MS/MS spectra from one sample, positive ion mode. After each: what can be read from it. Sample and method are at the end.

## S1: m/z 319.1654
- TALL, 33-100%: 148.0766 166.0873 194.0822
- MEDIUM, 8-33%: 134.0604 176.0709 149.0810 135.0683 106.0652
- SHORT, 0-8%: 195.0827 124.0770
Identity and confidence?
C17H23N2O4+; most likely C17H22N2O4 as [M+H]+. No structure assigned. Confidence 0.88. Elutes at 228 s.
Fragment ions: 106.0652 = C7H8N+; 124.0770 = C7H10NO+ loss of C10H13NO3; 134.0604 = C8H8NO+ loss of C9H15NO3; 148.0766 = C9H10NO+ loss of C8H13NO3; 166.0873 = C9H12NO2+ loss of C8H11NO2; 176.0709 = C10H10NO2+ loss of C7H13NO2; 194.0822 = C10H12NO3+ loss of C7H11NO

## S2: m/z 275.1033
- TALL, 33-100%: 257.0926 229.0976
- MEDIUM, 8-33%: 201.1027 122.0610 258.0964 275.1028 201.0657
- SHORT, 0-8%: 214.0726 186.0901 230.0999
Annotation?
C14H15N2O4+; most likely C14H14N2O4 as [M+H]+. No structure assigned. Class: Pyridines and derivatives. Confidence 0.96. Elutes at 250 s.
Fragment ions: 122.0610 = C7H8NO+ loss of C7H7NO3; 201.0657 = C11H9N2O2+ loss of C3H6O2; 201.1027 = C12H13N2O+ loss of C2H2O3; 229.0976 = C13H13N2O2+ loss of CH2O2; 257.0926 = C14H13N2O3+ loss of H2O; 275.1028 = precursor

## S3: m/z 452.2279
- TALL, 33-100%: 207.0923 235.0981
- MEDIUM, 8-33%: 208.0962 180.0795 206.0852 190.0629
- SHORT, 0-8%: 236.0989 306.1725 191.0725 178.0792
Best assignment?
[M+H]+ of C24H29N5O4. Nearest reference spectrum Valeryl-4-hydroxyvalsartan, O=C(CCC(C)O)N(Cc1ccc(-c2ccccc2-c2nn[nH]n2)cc1)C(C(=O)O)C(C)C; the fit is partial, so an isomer is as likely. Compound class: Carboxylic acids and derivatives. Elutes at 262 s.
Fragment ions: 190.0629 = C9H8N3O2+; 191.0725 = C11H11O3+; 207.0923 = C14H11N2+

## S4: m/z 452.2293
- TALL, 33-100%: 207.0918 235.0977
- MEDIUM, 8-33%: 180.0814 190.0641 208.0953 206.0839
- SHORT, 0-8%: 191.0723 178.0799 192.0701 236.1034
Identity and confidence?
Valeryl-4-hydroxyvalsartan, C24H29N5O4, [M+H]+, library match (level 2). SMILES CC(O)CCC(=O)N(Cc1ccc(-c2ccccc2-c2nn[nH]n2)cc1)C(C(=O)O)C(C)C No standard was run, so an isomer is possible. Compound class: Organic acids and derivatives > Carboxylic acids and derivatives. Elutes at 263 s.
Fragment ions: 180.0814 = C13H10N+; 191.0723 = C11H11O3+; 207.0918 = C14H11N2+

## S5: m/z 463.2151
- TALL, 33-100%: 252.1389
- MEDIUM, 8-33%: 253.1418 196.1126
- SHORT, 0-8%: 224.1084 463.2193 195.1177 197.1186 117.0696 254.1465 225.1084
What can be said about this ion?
[M+H]+ of C28H31ClN2O2: desmethyl loperamide, CNC(=O)C(CCN1CCC(O)(c2ccc(Cl)cc2)CC1)(c1ccccc1)c1ccccc1. Class: Benzene and substituted derivatives. Confidence 0.99. Elutes at 293 s.
Ranked candidates for C28H31ClN2O2 [M+H]+: desmethyl loperamide, CNC(=O)C(CCN1CCC(O)(c2ccc(Cl)cc2)CC1)(c1ccccc1)c1ccccc1: 0.99; something else: 0.01
Fragment ions: 196.1126 = C14H14N+; 252.1389 = C17H18NO+ (*CCC(C(=O)NC)(c1ccccc1)c1ccccc1); 463.2193 = precursor

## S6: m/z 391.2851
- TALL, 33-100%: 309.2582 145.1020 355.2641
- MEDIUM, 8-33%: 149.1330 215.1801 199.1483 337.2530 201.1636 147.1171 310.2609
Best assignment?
Putatively 12-Ketolithocholic acid (C24H38O4, [M+H]+): CC(CCC(=O)O)C1CCC2C3CCC4CC(O)CCC4(C)C3CC(=O)C12C. Class: Lipids and lipid-like molecules / Steroids and steroid derivatives. Elutes at 339 s.
Fragment ions: 145.1020 = C11H13+; 147.1171 = C11H15+; 149.1330 = C11H17+; 199.1483 = C15H19+ loss of C9H20O4; 201.1636 = C15H21+ loss of C9H18O4; 215.1801 = C16H23+ loss of C8H16O4; 309.2582 = C23H33+ loss of CH6O4; 337.2530 = C24H33O+ loss of 3 H2O; 355.2641 = C24H35O2+ loss of 2 H2O

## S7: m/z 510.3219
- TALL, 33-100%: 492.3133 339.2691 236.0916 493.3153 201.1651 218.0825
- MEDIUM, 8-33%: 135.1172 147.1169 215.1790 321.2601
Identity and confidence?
Best ion formula, uncertain: C31H44NO5+. Confidence 0.58. Elutes at 346 s.
Fragment ions: 135.1172 = C10H15+; 147.1169 = C11H15+; 201.1651 = C15H21+; 215.1790 = C16H23+; 218.0825 = C12H12NO3+; 236.0916 = C12H14NO4+; 321.2601 = C24H33+ loss of C7H11NO5; 339.2691 = C24H35O+ loss of C7H9NO4; 492.3133 = C31H42NO4+ loss of H2O

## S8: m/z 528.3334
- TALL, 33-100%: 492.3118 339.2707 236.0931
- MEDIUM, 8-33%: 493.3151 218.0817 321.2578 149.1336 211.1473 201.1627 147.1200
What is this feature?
C31H46NO6+; most likely C31H45NO6 as [M+H]+. No structure assigned. Class: Steroids and steroid derivatives. Confidence 0.97. Elutes at 348 s.
Ranked candidates for C31H45NO6 [M+H]+: CC(CCC(=O)Nc1ccc(O)c(C(=O)O)c1)C1CCC2C3CCC4CC(O)CCC4(C)C3CC(O)C12C (in silico): 0.18; CC(CCC(=O)Nc1ccc(O)c(C(=O)O)c1)C1CCC2C3C(O)CC4CC(O)CCC4(C)C3CCC12C: 0.06; something else: 0.76
Fragment ions: 149.1336 = C11H17+; 211.1473 = C16H19+; 218.0817 = C12H12NO3+; 236.0931 = C12H14NO4+; 321.2578 = C24H33+; 339.2707 = C24H35O+ loss of C7H11NO5; 492.3118 = C31H42NO4+ loss of 2 H2O

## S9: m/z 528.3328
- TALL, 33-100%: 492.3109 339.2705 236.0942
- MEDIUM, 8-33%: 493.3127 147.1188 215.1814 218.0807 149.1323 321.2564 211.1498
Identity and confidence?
C31H46NO6+; most likely C31H45NO6 as [M+H]+. No structure assigned. Class: Steroids and steroid derivatives. Confidence 0.97. Elutes at 349 s.
Ranked candidates for C31H45NO6 [M+H]+: CC(CCC(=O)Nc1ccc(O)c(C(=O)O)c1)C1CCC2C3CCC4CC(O)CCC4(C)C3CC(O)C12C (in silico): 0.18; CC(CCC(=O)Nc1ccc(O)c(C(=O)O)c1)C1CCC2C3C(O)CC4CC(O)CCC4(C)C3CCC12C: 0.06; something else: 0.76
Fragment ions: 147.1188 = C11H15+; 149.1323 = C11H17+; 211.1498 = C16H19+; 215.1814 = C16H23+; 218.0807 = C12H12NO3+; 236.0942 = C12H14NO4+; 321.2564 = C24H33+; 339.2705 = C24H35O+ loss of C7H11NO5; 492.3109 = C31H42NO4+ loss of 2 H2O

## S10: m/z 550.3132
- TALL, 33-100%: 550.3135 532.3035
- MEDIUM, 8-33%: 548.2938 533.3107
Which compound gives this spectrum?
C31H45NNaO6+; most likely C31H45NO6 as [M+Na]+. No structure assigned. Class: Steroids and steroid derivatives. Confidence 0.98. Elutes at 350 s.
Ranked candidates for C31H45NO6 [M+Na]+: CC(CCC(=O)Nc1ccc(O)c(C(=O)O)c1)C1CCC2C3CCC4CC(O)CCC4(C)C3CC(O)C12C (in silico): 0.14; CC(CCC(=O)Nc1ccc(O)c(C(=O)O)c1)C1CCC2C3C(O)CC4CC(O)CCC4(C)C3CCC12C: 0.10; something else: 0.76
Fragment ions: 532.3035 = C31H43NNaO5+ loss of H2O; 550.3135 = precursor

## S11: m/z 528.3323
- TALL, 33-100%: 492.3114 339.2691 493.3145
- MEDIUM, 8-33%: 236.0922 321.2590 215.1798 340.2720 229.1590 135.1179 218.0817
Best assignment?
C31H46NO6+; most likely C31H45NO6 as [M+H]+. No structure assigned. Class: Steroids and steroid derivatives. Confidence 0.98. Elutes at 369 s.
Ranked candidates for C31H45NO6 [M+H]+: CC(CCC(=O)Nc1ccc(O)c(C(=O)O)c1)C1CCC2C3CCC4CC(O)CCC4(C)C3CC(O)C12C (in silico): 0.18; CC(CCC(=O)Nc1ccc(O)c(C(=O)O)c1)C1CCC2C3C(O)CC4CC(O)CCC4(C)C3CCC12C: 0.06; something else: 0.76
Fragment ions: 135.1179 = C10H15+; 215.1798 = C16H23+; 218.0817 = C12H12NO3+; 229.1590 = C16H21O+; 236.0922 = C12H14NO4+; 321.2590 = C24H33+; 339.2691 = C24H35O+ loss of C7H11NO5; 492.3114 = C31H42NO4+ loss of 2 H2O

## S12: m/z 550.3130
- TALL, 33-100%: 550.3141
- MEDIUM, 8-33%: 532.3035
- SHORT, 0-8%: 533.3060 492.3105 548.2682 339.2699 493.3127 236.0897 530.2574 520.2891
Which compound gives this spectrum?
C31H45NNaO6+; most likely C31H45NO6 as [M+Na]+. No structure assigned. Class: Steroids and steroid derivatives. Confidence 0.98. Elutes at 371 s.
Ranked candidates for C31H45NO6 [M+Na]+: CC(CCC(=O)Nc1ccc(O)c(C(=O)O)c1)C1CCC2C3CCC4CC(O)CCC4(C)C3CC(O)C12C (in silico): 0.15; CC(CCC(=O)Nc1ccc(O)c(C(=O)O)c1)C1CCC2C3C(O)CC4CC(O)CCC4(C)C3CCC12C: 0.05; something else: 0.80
Fragment ions: 236.0897 = C10H15NNaO4+; 532.3035 = C31H43NNaO5+ loss of H2O; 550.3141 = precursor

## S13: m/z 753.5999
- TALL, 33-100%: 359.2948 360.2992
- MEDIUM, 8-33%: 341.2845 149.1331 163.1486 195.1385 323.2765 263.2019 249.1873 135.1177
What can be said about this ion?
The ion is C48H81O6+. Class: Steroids and steroid derivatives. Confidence 1.00. Elutes at 416 s.
Fragment ions: 135.1177 = C10H15+; 149.1331 = C11H17+; 163.1486 = C12H19+; 195.1385 = C12H19O2+; 249.1873 = C16H25O2+; 263.2019 = C17H27O2+; 323.2765 = C24H35+; 341.2845 = C24H37O+; 359.2948 = C24H39O2+

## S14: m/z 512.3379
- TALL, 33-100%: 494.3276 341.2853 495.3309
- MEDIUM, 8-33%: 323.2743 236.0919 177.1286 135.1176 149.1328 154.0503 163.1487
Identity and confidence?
C31H46NO5+; most likely C31H45NO5 as [M+H]+. No structure assigned. Class: Steroids and steroid derivatives. Confidence 0.98. Elutes at 419 s.
Ranked candidates for C31H45NO5 [M+H]+: CC(CCC(=O)Nc1ccc(O)c(C(=O)O)c1)C1CCC2C3CCC4CC(O)CCC4(C)C3CCC12C (in silico): 0.20; CC(CCC(=O)Nc1ccc(O)c(C(=O)O)c1)C1CCC2C3C(O)CC4CCCCC4(C)C3CCC12C: 0.05; something else: 0.75
Fragment ions: 135.1176 = C10H15+; 149.1328 = C11H17+; 154.0503 = C7H8NO3+; 163.1487 = C12H19+; 177.1286 = C12H17O+; 236.0919 = C12H14NO4+; 323.2743 = C24H35+ loss of C7H11NO5; 341.2853 = C24H37O+ loss of C7H9NO4; 494.3276 = C31H44NO4+ loss of H2O

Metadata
Species: Homo sapiens
MS platform: impact
Treatment: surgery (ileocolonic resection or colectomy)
Clinical group: Crohn's disease
Material: feces
Study: SEED Grants - IBD Fecal
